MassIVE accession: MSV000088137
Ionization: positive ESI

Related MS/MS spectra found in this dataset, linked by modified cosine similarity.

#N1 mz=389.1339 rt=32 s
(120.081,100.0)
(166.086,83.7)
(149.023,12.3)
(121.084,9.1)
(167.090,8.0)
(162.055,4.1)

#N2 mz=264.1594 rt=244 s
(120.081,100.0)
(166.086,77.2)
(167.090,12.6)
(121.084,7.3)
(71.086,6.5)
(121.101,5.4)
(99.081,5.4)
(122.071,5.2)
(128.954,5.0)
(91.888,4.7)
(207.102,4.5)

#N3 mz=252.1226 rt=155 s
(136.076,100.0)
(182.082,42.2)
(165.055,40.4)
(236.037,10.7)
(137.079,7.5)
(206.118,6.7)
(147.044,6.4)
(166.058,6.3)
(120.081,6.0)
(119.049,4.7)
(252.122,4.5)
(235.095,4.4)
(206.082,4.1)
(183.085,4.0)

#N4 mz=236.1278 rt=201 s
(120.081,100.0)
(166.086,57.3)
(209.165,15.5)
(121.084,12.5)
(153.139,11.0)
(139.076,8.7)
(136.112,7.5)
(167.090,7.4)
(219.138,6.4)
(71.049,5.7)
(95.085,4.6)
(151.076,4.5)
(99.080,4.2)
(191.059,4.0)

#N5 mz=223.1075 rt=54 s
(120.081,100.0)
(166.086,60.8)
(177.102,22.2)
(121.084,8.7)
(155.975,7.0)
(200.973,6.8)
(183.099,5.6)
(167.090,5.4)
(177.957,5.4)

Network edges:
N2 - N4: 28.032 (+C2H4)
N1 - N4: 153.006 (+C6H3NO4)
N3 - N4: 15.995 (+O)
N1 - N5: 166.026 (+C8H6O4)

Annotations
N2: Formula C15H21NO3, ion [M+H]+. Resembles Phe-C6:0 (CCCCCC(=O)NC(Cc1ccccc1)C(=O)O) but not peak for peak; possibly an isomer.
N4: Tentative: Phe-C4:0 (C13H17NO3, [M+H]+), CCCC(=O)NC(Cc1ccccc1)C(=O)O, or a close isomer.
N1: Ion C19H21N2O7+; neutral C19H20N2O7, RDBE 11; structure open.
N3: Fragments: 182.082 C9H12NO3+, 165.055 C9H9O3+, 136.076 C8H10NO+. Formula C13H17NO4, ion [M+H]+. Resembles Tyr-C4:0 (CCCC(=O)NC(Cc1ccc(O)cc1)C(=O)O) but not peak for peak; possibly an isomer.
N5: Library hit: Glycyl-L-phenylalanine; C11H14N2O3; [M+H]+; NCC(=O)NC(Cc1ccccc1)C(=O)O.
